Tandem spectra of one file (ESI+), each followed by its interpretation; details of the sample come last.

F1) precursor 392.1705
137.0598(100) <C8H9O2+>,157.0650(4) <C11H9O+>,174.0674(5),175.0755(53) <C11H11O2+>,187.0754(11) <C12H11O2+>,189.0912(13) <C12H13O2+>
215.0704(9),233.0810(93) <C13H13O4+>
Call: Formula C20H22O7, ion [M+NH4]+. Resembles Nortrachelogenin (COc1cc(CC2COC(=O)C2(O)Cc2ccc(O)c(OC)c2)ccc1O) but not peak for peak; possibly an isomer. (Lignans, neolignans and related compounds > Furanoid lignans). Eluted at 167 s.

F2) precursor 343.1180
119.0491(13) <C8H7O+>,137.0599(8) <C8H9O2+>,147.0441(100) <C9H7O2+>,151.0392(92) <C8H7O3+>,153.0550(6) <C8H9O3+>,163.0751(11) <C10H11O2+>
191.0705(14) <C11H11O3+>,219.0649(6) <C12H11O4+>,343.1172(20) <C19H19O6+ (precursor)>
Call: Composition C19H19O6+; not identified further. Eluted at 169 s.

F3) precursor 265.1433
93.0700(8) <C7H9+>,99.0804(18) <C6H11O+>,107.0857(7) <C8H11+>,121.0651(15) <C8H9O+>,123.0440(34) <C7H7O2+>,125.0962(44) <C8H13O+>
135.0803(17) <C9H11O+>,149.0597(11) <C9H9O2+>,167.0704(100) <C9H11O3+>,181.0860(97) <C10H13O3+>,209.0810(56) <C11H13O4+>,229.1225(5) <C15H17O2+>
247.1340(5) <C15H19O3+>,265.1430(5) <C15H21O4+ (precursor)>
Call: Composition C15H21O4+; not identified further. Eluted at 171 s.

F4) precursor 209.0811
84.9598(12),93.0700(7) <C7H9+>,95.0491(11) <C6H7O+>,107.0857(11) <C8H11+>,121.0649(6) <C8H9O+>,123.0441(39) <C7H7O2+>
135.0804(23) <C9H11O+>,139.0392(8) <C7H7O3+>,163.0759(7) <C10H11O2+>,181.0860(100) <C10H13O3+>,209.0815(9) <C11H13O4+ (precursor)>
Call: Composition C11H13O4+; not identified further. Eluted at 172 s.

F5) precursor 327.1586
103.0543(7) <C8H7+>,121.0285(11) <C7H5O2+>,121.0648(8) <C8H9O+>,131.0492(16) <C9H7O+>,133.0648(41) <C9H9O+>,135.0805(9) <C9H11O+>
137.0598(100) <C8H9O2+>,145.0650(7) <C10H9O+>,151.0393(6) <C8H7O3+>,151.0755(13) <C9H11O2+>,163.0755(74) <C10H11O2+>,263.1064(5) <C18H15O2+>
295.1325(13) <C19H19O3+>,327.1596(9) <C20H23O4+ (precursor)>
Call: Composition C20H23O4+; not identified further. Eluted at 173 s.
Structure candidates, most likely first: 30% Secoisolariciresinol, COc1cc(CC(CO)C(CO)Cc2ccc(O)c(OC)c2)ccc1O as [M+H-2H2O]+; 3% COc1ccc2c(c1)CC(C1COc3ccc(OC)cc3C1)CO2 as [M+H]+; 67% other

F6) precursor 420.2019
81.0337(27) <C5H5O+>,137.0597(65) <C8H9O2+>,151.0390(100) <C8H7O3+>,157.0656(7) <C11H9O+>,189.0909(19) <C12H13O2+>,191.0706(5) <C11H11O3+>
203.0703(28) <C12H11O3+>,205.0862(34) <C12H13O3+>,221.0809(13) <C12H13O4+>,233.0818(12) <C13H13O4+>,321.1127(6) <C20H17O4+>,327.1239(21) <C19H19O5+>
339.1222(15) <C20H19O5+>,357.1352(24) <C20H21O6+>,375.1453(4) <C20H23O7+>
Call: Ion C22H30NO7+, likely [M+NH4]+ of C22H26O7; structure open. Likely class: Furanoid lignans. Eluted at 173 s.

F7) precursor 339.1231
137.0598(100) <C8H9O2+>,151.0392(25) <C8H7O3+>,187.0753(18) <C12H11O2+>,261.0908(5) <C18H13O2+>,277.0856(11) <C18H13O3+>,289.0862(6) <C19H13O3+>
307.0960(8) <C19H15O4+>,309.1123(6) <C19H17O4+>
Call: Composition C20H19O5+; not identified further. Likely class: Furanoid lignans. May be an in-source fragment of F6. Eluted at 175 s.

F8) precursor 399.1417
147.0439(8) <C9H7O2+>,187.0371(4) <C9H8NaO3+>,201.0525(7) <C10H10NaO3+>,204.0759(54) <C10H13NaO3+•>,369.1318(16) <C19H22NaO6+>,381.1337(4)
399.1417(100) <C20H24NaO7+ (precursor)>
Call: Ion C20H24NaO7+, likely [M+Na]+ of C20H24O7; structure open. Eluted at 175 s.
Structure candidates for C20H24O7 [M+Na]+, most likely first: 21% COc1cc(C(=O)C(CO)Oc2ccc(CCCO)cc2OC)ccc1O (in silico); 79% other

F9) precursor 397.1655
137.0599(86) <C8H9O2+>,151.0755(11) <C9H11O2+>,161.0596(8) <C10H9O2+>,199.0761(8) <C13H11O2+>,213.0910(39) <C14H13O2+>,225.0903(8) <C15H13O2+>
243.1021(30) <C15H15O3+>,255.1014(7) <C16H15O3+>,273.1118(100) <C16H17O4+>,277.1178(7),307.0976(18) <C19H15O4+>,321.1134(8) <C20H17O4+>
347.1269(8) <C22H19O4+>,349.1431(8) <C22H21O4+>,351.1230(7) <C21H19O5+>,354.1458(32) <C21H22O5+•>,379.1546(9) <C23H23O5+>,397.1668(75) <C23H25O6+ (precursor)>
Call: Composition C23H25O6+; not identified further. Eluted at 177 s.

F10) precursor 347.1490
103.0543(5) <C8H7+>,109.0648(5) <C7H9O+>,125.0596(8) <C7H9O2+>,131.0492(28) <C9H7O+>,137.0597(100) <C8H9O2+>,145.0648(20) <C10H9O+>
151.0390(46) <C8H7O3+>,153.0547(24) <C8H9O3+>,163.0754(13) <C10H11O2+>,177.0911(14) <C11H13O2+>,187.0754(10) <C12H11O2+>,205.0860(33) <C12H13O3+>
219.0806(16) <C16H11O+>,247.0754(21) <C17H11O2+>,251.1068(11) <C17H15O2+>,279.1013(31) <C18H15O3+>,311.1274(29) <C19H19O4+>,329.1383(52) <C19H21O5+>
Call: Composition C19H23O6+; not identified further. Eluted at 178 s.

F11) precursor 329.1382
103.0545(11) <C8H7+>,125.0601(4) <C7H9O2+>,131.0494(33) <C9H7O+>,137.0597(100) <C8H9O2+>,145.0648(26) <C10H9O+>,151.0388(33) <C8H7O3+>
153.0541(19) <C8H9O3+>,163.0754(12) <C10H11O2+>,177.0908(6) <C11H13O2+>,187.0758(14) <C12H11O2+>,205.0861(33) <C12H13O3+>,219.0811(16) <C16H11O+>
247.0746(20) <C17H11O2+>,251.1059(12) <C17H15O2+>,279.1011(36) <C18H15O3+>,311.1280(28) <C19H19O4+>,329.1382(54) <C19H21O5+ (precursor)>
Call: Composition C19H21O5+; not identified further. May be an in-source fragment of F10. Eluted at 178 s.

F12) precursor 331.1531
91.0542(13) <C7H7+>,119.0491(12) <C8H7O+>,137.0597(56) <C8H9O2+>,149.0601(16) <C9H9O2+>,151.0755(100) <C9H11O2+>,157.0650(10) <C11H9O+>
163.0754(25) <C10H11O2+>,189.0909(35) <C12H13O2+>,195.0804(21) <C14H11O+>,223.0759(11),225.0912(9) <C15H13O2+>,227.1066(37) <C15H15O2+>
253.0872(13) <C16H13O3+>,253.1222(22) <C17H17O2+>,255.1016(34) <C16H15O3+>,285.1119(24) <C17H17O4+>,287.1274(39) <C17H19O4+>,313.1433(11) <C19H21O4+>
Call: Composition C19H23O5+; not identified further. Eluted at 180 s.

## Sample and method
Species: Cucumis melo
Instrument: Q Exactive
Study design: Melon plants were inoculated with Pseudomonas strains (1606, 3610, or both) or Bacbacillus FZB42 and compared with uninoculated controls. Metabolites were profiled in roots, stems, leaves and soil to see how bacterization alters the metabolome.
Run details: material: root; treatment: Bacillus FZB42
Dataset: bacterized plants
Keywords: Bacterized plants
